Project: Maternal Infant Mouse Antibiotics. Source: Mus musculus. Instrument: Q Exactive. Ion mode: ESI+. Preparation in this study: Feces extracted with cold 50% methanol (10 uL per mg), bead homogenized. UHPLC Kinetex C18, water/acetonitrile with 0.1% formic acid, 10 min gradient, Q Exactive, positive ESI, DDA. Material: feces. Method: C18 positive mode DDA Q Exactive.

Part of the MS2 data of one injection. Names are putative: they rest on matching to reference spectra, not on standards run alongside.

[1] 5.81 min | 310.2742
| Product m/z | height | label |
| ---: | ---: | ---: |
| 67.0546 | 188 | C5H7+ |
| 69.0703 | 178 | C5H9+ |
| 71.0860 | 210 | C5H11+ |
| 81.0702 | 337 | C6H9+ |
| 85.1014 | 115 | C6H13+ |
| 91.0544 | 100 | C7H7+ |
| 93.0701 | 176 | C7H9+ |
| 95.0857 | 363 | C7H11+ |
| 99.0806 | 152 | C6H11O+ |
| 107.0857 | 112 | C8H11+ |
| 109.1015 | 234 | C8H13+ |
| 110.0602 | 127 |  |
| 119.0858 | 106 | C9H11+ |
| 121.1014 | 133 |  |
| 123.1171 | 135 | C9H15+ |
| 135.1168 | 121 | C10H15+ |
| 151.1118 | 166 | C10H15O+ |
| 161.1327 | 110 | C12H17+ |
| 277.2165 | 195 |  |
| 292.2639 | 999 | C19H34NO+ loss of H2O |
| 293.2675 | 203 |  |
| 310.2746 | 117 | C19H36NO2+ precursor |
Call: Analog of rosiptor (C=C1CCC2C(CN)C(C3(C)CCC(O)CC3CO)CCC12C); mass difference -12.0000, -C. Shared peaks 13, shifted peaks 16. Likely C19H35NO2, observed as [M+H]+. The scaffold is a hypothesis.

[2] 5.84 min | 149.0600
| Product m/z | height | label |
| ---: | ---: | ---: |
| 64.9277 | 27 |  |
| 82.0139 | 19 |  |
| 89.0599 | 18 |  |
| 91.8913 | 17 |  |
| 93.0700 | 22 |  |
| 95.0493 | 15 |  |
| 100.0245 | 52 |  |
| 105.0034 | 22 |  |
| 105.0337 | 721 | C7H5O+ loss of C2H4O |
| 105.0700 | 15 |  |
| 105.9539 | 21 |  |
| 106.0369 | 52 |  |
| 106.9572 | 20 |  |
| 110.0089 | 33 |  |
| 121.1012 | 22 |  |
| 121.9662 | 36 |  |
| 123.9646 | 59 |  |
| 124.9680 | 71 |  |
| 128.0194 | 107 |  |
| 149.0600 | 999 | C9H9O2+ precursor |
Call: C9H9O2+; most likely C9H8O2 as [M+H]+. No structure assigned. Estimated probability 0.94.
Ranked candidates for C9H8O2 [M+H]+: Vinyl benzoate, C=COC(=O)c1ccccc1 0.20; Cinnamic acid, O=C(O)C=Cc1ccccc1 0.05; other 0.75

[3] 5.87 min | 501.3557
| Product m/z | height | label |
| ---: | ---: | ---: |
| 69.0702 | 31 | C5H9+ |
| 81.0702 | 57 | C6H9+ |
| 87.0443 | 21 | C4H7O2+ |
| 91.8925 | 32 |  |
| 93.0702 | 21 | C7H9+ |
| 95.0858 | 49 | C7H11+ |
| 109.1013 | 42 | C8H13+ |
| 109.1233 | 19 |  |
| 119.0859 | 19 | C9H11+ |
| 121.1013 | 24 |  |
| 123.0805 | 20 | C8H11O+ |
| 124.8347 | 19 |  |
| 135.1169 | 21 | C10H15+ |
| 136.0759 | 25 |  |
| 140.0767 | 21 |  |
| 145.1012 | 29 | C11H13+ |
| 147.1173 | 25 | C11H15+ |
| 173.1326 | 24 | C13H17+ |
| 208.0967 | 19 |  |
| 287.2582 | 19 | C17H35O3+ |
| 336.4180 | 19 |  |
| 501.3562 | 999 | C29H50NaO5+ precursor |
Call: C29H50NaO5+; most likely C29H50O5 as [M+Na]+. No structure assigned. Class: Prenol lipids. Another ion of the same compound would help confirm this. Estimated probability 0.92.

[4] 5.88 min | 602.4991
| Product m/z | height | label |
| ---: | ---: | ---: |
| 59.0496 | 175 | C3H7O+ |
| 67.0546 | 327 | C5H7+ |
| 69.0703 | 214 | C5H9+ |
| 81.0701 | 679 | C6H9+ |
| 83.0858 | 306 | C6H11+ |
| 89.0599 | 210 |  |
| 95.0856 | 875 | C7H11+ |
| 97.1013 | 282 | C7H13+ |
| 107.0856 | 231 | C8H11+ |
| 109.1013 | 696 | C8H13+ |
| 119.0857 | 172 | C9H11+ |
| 121.1013 | 329 |  |
| 123.1170 | 273 | C9H15+ |
| 133.1014 | 303 | C10H13+ |
| 135.1170 | 335 | C10H15+ |
| 137.1327 | 194 | C10H17+ |
| 147.1169 | 309 | C11H15+ |
| 177.1276 | 173 | C12H17O+ |
| 253.2168 | 200 | C16H29O2+ |
| 261.2220 | 307 | C18H29O+ |
| 279.2322 | 999 | C18H31O2+ |
| 297.2421 | 440 | C18H33O3+ |
Call: Composition C34H68NO7+; not identified further. Estimated probability 0.94.

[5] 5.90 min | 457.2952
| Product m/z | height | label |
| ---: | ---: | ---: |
| 69.0703 | 131 | C5H9+ |
| 81.0702 | 634 | C6H9+ |
| 93.0700 | 334 | C7H9+ |
| 95.0856 | 726 | C7H11+ |
| 97.1014 | 170 | C7H13+ |
| 107.0857 | 314 | C8H11+ |
| 109.1013 | 574 | C8H13+ |
| 119.0856 | 128 | C9H11+ |
| 121.1013 | 304 |  |
| 123.1170 | 457 | C9H15+ |
| 133.1013 | 171 | C10H13+ |
| 135.1170 | 413 | C10H15+ |
| 147.1172 | 159 | C11H15+ |
| 149.0963 | 156 | C10H13O+ |
| 149.1328 | 159 | C11H17+ |
| 151.0756 | 127 | C9H11O2+ |
| 151.1120 | 252 | C10H15O+ |
| 163.1485 | 115 | C12H19+ |
| 167.0705 | 999 | C9H11O3+ |
| 175.1481 | 114 | C13H19+ |
| 207.1020 | 155 | C12H15O3+ |
| 233.1176 | 167 | C14H17O3+ |
Call: Tentative composition C28H41O5+. Estimated probability 0.78.

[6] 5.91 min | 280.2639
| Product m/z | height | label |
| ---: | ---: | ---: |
| 55.0548 | 35 | C4H7+ |
| 57.0704 | 56 | C4H9+ |
| 67.0546 | 72 | C5H7+ |
| 69.0702 | 57 | C5H9+ |
| 71.0858 | 36 | C5H11+ |
| 81.0702 | 136 | C6H9+ |
| 83.0857 | 78 | C6H11+ |
| 91.8916 | 54 |  |
| 93.0700 | 30 | C7H9+ |
| 95.0857 | 143 | C7H11+ |
| 97.1013 | 57 | C7H13+ |
| 101.0598 | 38 |  |
| 105.0701 | 31 | C8H9+ |
| 107.0854 | 36 | C8H11+ |
| 109.1013 | 109 | C8H13+ |
| 121.1012 | 43 |  |
| 123.1169 | 48 | C9H15+ |
| 135.1172 | 67 | C10H15+ |
| 149.0234 | 40 |  |
| 163.0755 | 46 |  |
| 225.1026 | 81 |  |
| 280.2638 | 999 | C18H34NO+ precursor |
Call: Composition C18H34NO+; not identified further. Estimated probability 0.94.

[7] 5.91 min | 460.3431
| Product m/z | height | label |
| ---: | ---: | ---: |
| 69.0703 | 112 | C5H9+ |
| 81.0701 | 346 | C6H9+ |
| 93.0701 | 155 | C7H9+ |
| 95.0856 | 222 | C7H11+ |
| 107.0857 | 129 | C8H11+ |
| 109.1013 | 256 | C8H13+ |
| 119.0858 | 118 | C9H11+ |
| 121.1013 | 141 |  |
| 123.1169 | 160 | C9H15+ |
| 135.1171 | 143 | C10H15+ |
| 147.1170 | 123 | C11H15+ |
| 149.0963 | 999 | C10H13O+ |
| 149.1326 | 101 | C11H17+ |
| 151.0755 | 741 | C9H11O2+ |
| 161.1326 | 125 | C12H17+ |
| 163.1120 | 107 | C11H15O+ |
| 165.0914 | 254 | C10H13O2+ |
| 189.1275 | 582 | C13H17O+ |
| 191.1068 | 289 | C12H15O2+ |
| 203.1433 | 190 | C14H19O+ |
| 203.1797 | 135 | C15H23+ |
| 205.1227 | 102 | C13H17O2+ |
Call: Tentative composition C28H46NO4+. Another ion of the same compound would help confirm this. Estimated probability 0.75.

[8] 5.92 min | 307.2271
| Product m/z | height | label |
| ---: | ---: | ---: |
| 55.0548 | 137 | C4H7+ |
| 57.0340 | 191 |  |
| 67.0546 | 217 | C5H7+ |
| 79.0545 | 154 | C6H7+ |
| 81.0702 | 230 | C6H9+ |
| 90.9768 | 155 |  |
| 91.0544 | 169 | C7H7+ |
| 93.0700 | 232 | C7H9+ |
| 95.0857 | 293 | C7H11+ |
| 105.0701 | 175 | C8H9+ |
| 107.0857 | 183 | C8H11+ |
| 109.1014 | 168 | C8H13+ |
| 119.0858 | 223 | C9H11+ |
| 121.1013 | 163 |  |
| 123.0806 | 123 | C8H11O+ |
| 131.0858 | 166 | C10H11+ |
| 133.1014 | 171 | C10H13+ |
| 137.0963 | 164 | C9H13O+ |
| 145.1013 | 138 | C11H13+ |
| 219.1747 | 999 | C15H23O+ loss of C4H8O2 |
| 220.1780 | 161 |  |
| 275.2009 | 300 |  |
Call: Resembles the [M+H]+ spectrum of 14-(hydroxymethyl)-5,9-dimethyltetracyclo[11.2.1.0,.0,]hexadecan-5-ol (CC1(O)CCCC2(C)C1CCC13CC(CO)C(CCC12)C3, m/z 293.2475); the precursor differs by +O -H2. 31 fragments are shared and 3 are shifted. Ion C19H31O3+, neutral C19H30O3. The link is tentative.

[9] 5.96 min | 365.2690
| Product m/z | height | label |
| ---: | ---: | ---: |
| 57.0704 | 217 | C4H9+ |
| 59.0608 | 41 |  |
| 67.0546 | 43 | C5H7+ |
| 69.0702 | 49 | C5H9+ |
| 71.0859 | 310 | C5H11+ |
| 81.0701 | 104 | C6H9+ |
| 89.0598 | 217 |  |
| 95.0856 | 76 | C7H11+ |
| 105.0702 | 38 |  |
| 109.1014 | 50 | C8H13+ |
| 111.0442 | 60 | C6H7O2+ |
| 123.0442 | 999 | C7H7O2+ |
| 123.1170 | 38 |  |
| 124.0476 | 53 |  |
| 137.0599 | 49 | C8H9O2+ |
| 149.0235 | 845 | C8H5O3+ |
| 163.0755 | 47 | C10H11O2+ |
| 219.0658 | 161 |  |
| 305.2473 | 38 |  |
| 333.2427 | 633 | C21H33O3+ loss of CH4O |
| 334.2465 | 133 |  |
| 365.2686 | 42 | C22H37O4+ precursor |
Call: C22H37O4+; most likely C22H36O4 as [M+H]+. No structure assigned. Estimated probability 0.99.

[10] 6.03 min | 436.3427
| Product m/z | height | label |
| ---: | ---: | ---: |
| 57.0340 | 498 | C3H5O+ |
| 67.0546 | 821 | C5H7+ |
| 79.0545 | 614 | C6H7+ |
| 81.0701 | 935 | C6H9+ |
| 91.0544 | 945 | C7H7+ |
| 93.0700 | 796 | C7H9+ |
| 95.0856 | 813 | C7H11+ |
| 105.0700 | 593 | C8H9+ |
| 107.0857 | 463 | C8H11+ |
| 117.0700 | 623 | C9H9+ |
| 119.0857 | 712 | C9H11+ |
| 121.1013 | 571 |  |
| 129.0700 | 444 | C10H9+ |
| 131.0858 | 999 | C10H11+ |
| 133.1013 | 559 | C10H13+ |
| 143.0858 | 422 | C11H11+ |
| 145.1014 | 645 | C11H13+ |
| 157.1014 | 420 | C12H13+ |
| 159.1171 | 380 | C12H15+ |
| 171.1170 | 478 | C13H15+ |
| 173.1327 | 347 | C13H17+ |
| 185.1328 | 328 | C14H17+ |
Call: Composition C26H46NO4+; not identified further. Estimated probability 0.99.

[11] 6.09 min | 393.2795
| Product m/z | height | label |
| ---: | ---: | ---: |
| 69.0703 | 311 | C5H9+ |
| 81.0702 | 578 | C6H9+ |
| 85.0650 | 768 | C5H9O+ |
| 89.0599 | 300 |  |
| 93.0701 | 760 | C7H9+ |
| 95.0492 | 454 | C6H7O+ |
| 95.0857 | 637 | C7H11+ |
| 105.0700 | 528 | C8H9+ |
| 107.0857 | 604 | C8H11+ |
| 109.1014 | 443 | C8H13+ |
| 119.0858 | 999 | C9H11+ |
| 121.1014 | 494 |  |
| 131.0857 | 315 | C10H11+ |
| 133.1014 | 635 | C10H13+ |
| 135.1169 | 332 | C10H15+ |
| 143.0858 | 304 | C11H11+ |
| 145.1012 | 789 | C11H13+ |
| 157.1015 | 602 | C12H13+ |
| 159.1171 | 588 | C12H15+ |
| 161.0964 | 291 | C11H13O+ |
| 171.1170 | 286 | C13H15+ |
| 173.1327 | 338 | C13H17+ |
Call: C27H37O2+; most likely C27H36O2 as [M+H]+. No structure assigned. Class: Prenol lipids. Estimated probability 0.73.
Ranked candidates for C27H36O2 [M+H]+: 3-hydroxy-10'-apo-alpha-carotenal, CC(C=CC=O)=CC=CC=C(C)C=CC=C(C)C=CC1C(C)=CC(O)CC1(C)C 0.37; other 0.63

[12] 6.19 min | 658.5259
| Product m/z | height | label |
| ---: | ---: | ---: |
| 59.0497 | 255 | C3H7O+ |
| 67.0546 | 525 | C5H7+ |
| 79.0545 | 253 | C6H7+ |
| 81.0701 | 684 | C6H9+ |
| 85.0650 | 215 | C5H9O+ |
| 89.0599 | 414 |  |
| 93.0700 | 501 | C7H9+ |
| 95.0856 | 578 | C7H11+ |
| 97.1013 | 242 | C7H13+ |
| 107.0857 | 575 | C8H11+ |
| 109.1014 | 445 | C8H13+ |
| 119.0858 | 234 | C9H11+ |
| 121.1014 | 774 |  |
| 125.0964 | 295 | C8H13O+ |
| 133.1014 | 246 | C10H13+ |
| 135.1170 | 999 | C10H15+ |
| 147.1171 | 226 | C11H15+ |
| 149.1328 | 350 | C11H17+ |
| 259.2061 | 327 | C18H27O+ |
| 277.2167 | 778 | C18H29O2+ |
| 295.2271 | 262 | C18H31O3+ |
| 327.2532 | 293 | C19H35O4+ |
Call: C37H72NO8+; most likely C37H68O8 as [M+NH4]+. No structure assigned. Estimated probability 0.94.

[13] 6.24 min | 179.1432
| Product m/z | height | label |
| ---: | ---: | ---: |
| 55.0548 | 164 | C4H7+ |
| 67.0547 | 434 | C5H7+ |
| 69.0703 | 95 | C5H9+ |
| 79.0545 | 372 | C6H7+ |
| 81.0337 | 99 | C5H5O+ loss of C7H14 |
| 81.0702 | 575 | C6H9+ loss of C6H10O |
| 83.0494 | 269 | C5H7O+ loss of C7H12 |
| 83.0858 | 163 | C6H11+ loss of C6H8O |
| 89.0599 | 199 |  |
| 91.0544 | 297 | C7H7+ loss of C5H12O |
| 93.0700 | 331 | C7H9+ loss of C5H10O |
| 95.0857 | 531 | C7H11+ loss of C5H8O |
| 97.0649 | 268 | C6H9O+ loss of C6H10 |
| 105.0701 | 210 | C8H9+ loss of C4H10O |
| 107.0704 | 129 |  |
| 111.9685 | 100 |  |
| 113.0962 | 114 | C7H13O+ loss of C5H6 |
| 119.0858 | 317 | C9H11+ loss of C3H8O |
| 133.1015 | 275 | C10H13+ loss of C2H6O |
| 135.1170 | 131 | C10H15+ loss of C2H4O |
| 161.1329 | 241 | C12H17+ loss of H2O |
| 179.1433 | 999 | C12H19O+ precursor |
Call: Composition C12H19O+; not identified further. Estimated probability 1.00.

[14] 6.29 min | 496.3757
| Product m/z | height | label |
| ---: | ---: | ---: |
| 57.0340 | 61 | C3H5O+ |
| 57.0704 | 105 | C4H9+ |
| 62.0605 | 163 | C2H8NO+ |
| 69.0703 | 53 | C5H9+ |
| 71.0859 | 78 | C5H11+ |
| 75.0444 | 74 | C3H7O2+ |
| 81.0701 | 50 | C6H9+ |
| 83.0858 | 67 | C6H11+ |
| 85.1013 | 64 | C6H13+ |
| 86.0966 | 48 | C5H12N+ |
| 89.0599 | 60 |  |
| 91.8915 | 43 |  |
| 95.0857 | 49 | C7H11+ |
| 97.1014 | 73 | C7H13+ |
| 98.9843 | 489 | H4O4P+ |
| 104.1071 | 167 | C5H14NO+ |
| 133.0861 | 44 |  |
| 155.0106 | 999 | C3H8O5P+ |
| 173.0212 | 150 | C3H10O6P+ |
| 184.0735 | 180 | C5H15NO4P+ |
| 229.0476 | 121 |  |
| 323.3503 | 74 |  |
Call: [M+H]+ of LPE O-20:0, C25H54NO6P. Estimated probability 0.92.

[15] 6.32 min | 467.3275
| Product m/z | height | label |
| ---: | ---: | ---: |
| 81.0701 | 43 | C6H9+ |
| 85.0285 | 66 | C4H5O2+ |
| 89.0599 | 193 |  |
| 91.8915 | 26 |  |
| 95.0856 | 54 | C7H11+ |
| 109.1013 | 27 |  |
| 130.0653 | 74 | C9H8N+ |
| 132.0810 | 23 |  |
| 133.0862 | 112 |  |
| 144.0809 | 40 | C10H10N+ |
| 146.0603 | 145 | C9H8NO+ |
| 151.0755 | 37 |  |
| 159.0919 | 350 | C10H11N2+ |
| 160.0957 | 24 |  |
| 177.1120 | 24 |  |
| 187.0867 | 24 |  |
| 188.0708 | 999 | C11H10NO2+ |
| 189.0742 | 101 |  |
| 205.0974 | 262 | C11H13N2O2+ |
| 206.1012 | 27 |  |
| 283.1757 | 89 |  |
| 421.3216 | 21 |  |
Call: C29H43N2O3+; most likely C29H42N2O3 as [M+H]+. No structure assigned. Class: Carboxylic acids and derivatives. Estimated probability 0.93.

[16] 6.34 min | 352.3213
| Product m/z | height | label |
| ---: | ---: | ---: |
| 57.0704 | 59 | C4H9+ |
| 62.0605 | 169 | C2H8NO+ |
| 67.0546 | 78 | C5H7+ |
| 69.0703 | 102 | C5H9+ |
| 81.0701 | 137 | C6H9+ |
| 83.0858 | 66 | C6H11+ |
| 86.0966 | 54 |  |
| 89.0598 | 106 |  |
| 90.9767 | 52 |  |
| 93.0700 | 50 | C7H9+ |
| 95.0857 | 173 | C7H11+ |
| 97.1013 | 62 | C7H13+ |
| 109.1014 | 101 | C8H13+ |
| 123.1170 | 77 | C9H15+ |
| 138.0916 | 77 | C8H12NO+ |
| 149.1327 | 46 | C11H17+ |
| 151.0968 | 105 |  |
| 306.3159 | 67 | C21H40N+ loss of CH2O2 |
| 334.3109 | 292 | C22H40NO+ loss of H2O |
| 335.2946 | 67 | C22H39O2+ loss of NH3 |
| 335.3147 | 61 |  |
| 352.3214 | 999 | C22H42NO2+ precursor |
Call: [M+H]+ of NAE 20:2, C22H41NO2 (rule-based lipid annotation). The chain is known only by its carbons and double bonds.

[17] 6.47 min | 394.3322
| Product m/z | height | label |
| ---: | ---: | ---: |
| 57.0704 | 25 |  |
| 67.0547 | 44 | C5H7+ |
| 69.0704 | 41 | C5H9+ |
| 71.0859 | 26 |  |
| 81.0702 | 68 | C6H9+ |
| 83.0858 | 28 |  |
| 86.0966 | 999 | C5H12N+ |
| 87.1000 | 49 |  |
| 89.0599 | 308 |  |
| 95.0856 | 65 | C7H11+ |
| 107.0705 | 24 |  |
| 107.0857 | 21 |  |
| 109.1013 | 50 | C8H13+ |
| 121.1014 | 27 |  |
| 132.1022 | 821 | C6H14NO2+ |
| 133.0862 | 148 |  |
| 133.1057 | 36 |  |
| 151.0968 | 28 |  |
| 177.1120 | 35 |  |
| 195.1229 | 303 |  |
| 196.1264 | 29 |  |
| 348.3279 | 33 |  |
Call: C24H44NO3+; most likely C24H43NO3 as [M+H]+. No structure assigned. Class: Carboxylic acids and derivatives. Estimated probability 0.96.

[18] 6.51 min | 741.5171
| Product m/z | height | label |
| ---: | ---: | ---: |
| 59.0497 | 71 | C3H7O+ |
| 69.0703 | 58 | C5H9+ |
| 70.0655 | 37 |  |
| 74.0604 | 30 |  |
| 86.0967 | 999 | C5H12N+ |
| 87.1000 | 50 |  |
| 89.0599 | 105 |  |
| 116.0708 | 245 | C5H10NO2+ |
| 120.0810 | 297 | C8H10N+ |
| 121.0843 | 24 |  |
| 133.0861 | 39 |  |
| 184.0736 | 32 |  |
| 233.1652 | 46 | C14H21N2O+ |
| 263.1394 | 140 | C14H19N2O3+ |
| 461.3742 | 48 | C28H49N2O3+ |
Call: C42H69N4O7+; most likely C42H68N4O7 as [M+H]+. No structure assigned. Estimated probability 0.92.

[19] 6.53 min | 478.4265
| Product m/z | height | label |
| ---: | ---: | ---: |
| 69.0702 | 316 | C5H9+ |
| 81.0702 | 716 | C6H9+ |
| 83.0858 | 189 | C6H11+ |
| 93.0701 | 466 | C7H9+ |
| 95.0857 | 916 | C7H11+ |
| 97.1013 | 187 | C7H13+ |
| 105.0700 | 262 | C8H9+ |
| 107.0857 | 650 | C8H11+ |
| 109.1015 | 999 | C8H13+ |
| 110.1047 | 180 |  |
| 119.0858 | 406 | C9H11+ |
| 121.1014 | 422 |  |
| 123.1170 | 305 | C9H15+ |
| 133.1015 | 301 | C10H13+ |
| 135.1171 | 511 | C10H15+ |
| 137.1328 | 227 | C10H17+ |
| 147.1169 | 328 | C11H15+ |
| 149.1327 | 487 | C11H17+ |
| 161.1328 | 252 | C12H17+ |
| 163.1483 | 277 | C12H19+ |
| 175.1483 | 256 | C13H19+ |
| 189.1640 | 210 | C14H21+ |
Call: Composition C30H56NO3+; not identified further. Class: Prenol lipids. Estimated probability 1.00.

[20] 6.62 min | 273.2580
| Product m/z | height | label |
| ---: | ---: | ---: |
| 57.0705 | 183 | C4H9+ |
| 69.0703 | 420 | C5H9+ |
| 81.0702 | 599 | C6H9+ |
| 83.0858 | 231 | C6H11+ |
| 88.0758 | 249 |  |
| 93.0701 | 265 | C7H9+ |
| 95.0856 | 898 | C7H11+ |
| 107.0857 | 380 | C8H11+ |
| 109.1013 | 999 | C8H13+ |
| 121.1013 | 708 |  |
| 123.1170 | 619 | C9H15+ |
| 135.1168 | 618 | C10H15+ |
| 137.1326 | 207 | C10H17+ |
| 149.1326 | 739 | C11H17+ |
| 161.1327 | 370 | C12H17+ |
| 163.1484 | 365 | C12H19+ |
| 175.1485 | 278 | C13H19+ loss of C7H14 |
| 177.1637 | 265 | C13H21+ loss of C7H12 |
| 189.1637 | 199 | C14H21+ loss of C6H12 |
| 203.1797 | 170 | C15H23+ loss of C5H10 |
| 217.1956 | 563 | C16H25+ loss of C4H8 |
| 273.2583 | 916 | C20H33+ precursor |
Call: Composition C20H33+; not identified further. Estimated probability 1.00.

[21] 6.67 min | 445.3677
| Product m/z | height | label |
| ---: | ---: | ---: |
| 55.0548 | 73 | C4H7+ |
| 57.0704 | 72 | C4H9+ |
| 69.0702 | 228 | C5H9+ |
| 81.0701 | 329 | C6H9+ |
| 83.0858 | 160 | C6H11+ |
| 93.0699 | 68 | C7H9+ |
| 95.0856 | 225 | C7H11+ |
| 97.1013 | 86 | C7H13+ |
| 107.0857 | 105 | C8H11+ |
| 109.1013 | 172 | C8H13+ |
| 121.1013 | 88 |  |
| 123.1169 | 79 | C9H15+ |
| 149.0961 | 71 |  |
| 151.0757 | 205 | C9H11O2+ |
| 163.1120 | 88 |  |
| 165.0912 | 999 | C10H13O2+ |
| 166.0945 | 138 |  |
| 167.0705 | 73 |  |
| 177.0910 | 102 | C11H13O2+ |
| 191.1066 | 126 | C12H15O2+ |
| 203.1067 | 68 | C13H15O2+ |
| 205.1228 | 184 | C13H17O2+ |
Call: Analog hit: Cholestan-3-One | CC(C)CCCC(C)C1CCC2C3CCC4CC(=O)CCC4(C)C3CCC12C | [M+H]+ | delta +58.0055 | +C2H2O2. (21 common, 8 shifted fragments) Formula C29H48O3, [M+H]+. The scaffold is a hypothesis.

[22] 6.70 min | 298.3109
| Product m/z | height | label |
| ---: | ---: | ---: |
| 57.0704 | 21 | C4H9+ |
| 60.0449 | 60 | C2H6NO+ |
| 67.0546 | 9 | C5H7+ |
| 69.0702 | 9 | C5H9+ |
| 71.0859 | 28 | C5H11+ |
| 81.0701 | 12 | C6H9+ |
| 85.1014 | 10 | C6H13+ |
| 87.0443 | 9 |  |
| 88.0759 | 20 | C4H10NO+ |
| 88.1121 | 13 | C5H14N+ |
| 89.0598 | 13 |  |
| 95.0857 | 13 | C7H11+ |
| 97.1012 | 10 | C7H13+ |
| 100.0758 | 9 | C5H10NO+ |
| 102.0915 | 13 | C5H12NO+ |
| 109.1012 | 9 | C8H13+ |
| 184.8891 | 74 |  |
| 185.8892 | 10 |  |
| 228.2325 | 144 | C14H30NO+ loss of C5H10 |
| 229.2355 | 22 |  |
| 283.1757 | 8 |  |
| 298.3108 | 999 | C19H40NO+ precursor |
Call: C19H40NO+; most likely C19H39NO as [M+H]+. No structure assigned. Estimated probability 0.97.

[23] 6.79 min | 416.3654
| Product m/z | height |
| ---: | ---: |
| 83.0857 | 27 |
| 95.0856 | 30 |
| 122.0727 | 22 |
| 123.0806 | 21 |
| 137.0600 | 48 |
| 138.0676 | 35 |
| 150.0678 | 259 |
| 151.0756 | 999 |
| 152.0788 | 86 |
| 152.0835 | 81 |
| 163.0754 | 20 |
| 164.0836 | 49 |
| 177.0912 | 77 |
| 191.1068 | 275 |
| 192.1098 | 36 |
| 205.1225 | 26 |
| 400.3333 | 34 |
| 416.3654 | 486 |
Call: No annotation.

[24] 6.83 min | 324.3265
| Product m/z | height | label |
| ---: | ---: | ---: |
| 57.0704 | 118 | C4H9+ |
| 62.0605 | 174 | C2H8NO+ |
| 69.0703 | 150 | C5H9+ |
| 71.0859 | 263 | C5H11+ |
| 81.0701 | 95 | C6H9+ |
| 83.0857 | 92 | C6H11+ |
| 85.1013 | 41 | C6H13+ |
| 88.1122 | 734 | C5H14N+ |
| 91.8921 | 47 |  |
| 95.0856 | 92 | C7H11+ |
| 97.1013 | 104 | C7H13+ |
| 107.0856 | 42 | C8H11+ |
| 109.1012 | 71 | C8H13+ |
| 114.0913 | 51 | C6H12NO+ |
| 121.1012 | 58 |  |
| 135.1168 | 48 | C10H15+ |
| 149.1326 | 53 | C11H17+ |
| 156.1384 | 63 | C9H18NO+ |
| 170.1542 | 56 | C10H20NO+ |
| 184.1695 | 62 | C11H22NO+ |
| 198.1856 | 41 | C12H24NO+ |
| 324.3264 | 999 | C21H42NO+ precursor |
Call: Composition C21H42NO+; not identified further. Class: Fatty Acyls. Estimated probability 1.00.

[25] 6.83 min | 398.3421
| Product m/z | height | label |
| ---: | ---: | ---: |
| 57.0703 | 178 | C4H9+ |
| 67.0547 | 202 | C5H7+ |
| 69.0702 | 204 | C5H9+ |
| 71.0859 | 359 | C5H11+ |
| 79.0545 | 323 | C6H7+ |
| 81.0701 | 483 | C6H9+ |
| 88.1122 | 999 | C5H14N+ |
| 91.0543 | 159 | C7H7+ |
| 93.0700 | 261 | C7H9+ |
| 95.0856 | 426 | C7H11+ |
| 105.0700 | 267 | C8H9+ |
| 107.0857 | 260 | C8H11+ |
| 109.1014 | 215 | C8H13+ |
| 119.0856 | 189 | C9H11+ |
| 121.1014 | 211 |  |
| 131.0857 | 251 | C10H11+ |
| 133.1013 | 158 | C10H13+ |
| 145.1013 | 245 | C11H13+ |
| 147.1169 | 185 | C11H15+ |
| 149.1328 | 145 |  |
| 159.1171 | 155 | C12H15+ |
| 161.1328 | 147 | C12H17+ |
Call: Level 3: C27H43NO | [M+H]+ | *NCCCCC with * = one 22:6 acyl chain or isomer.
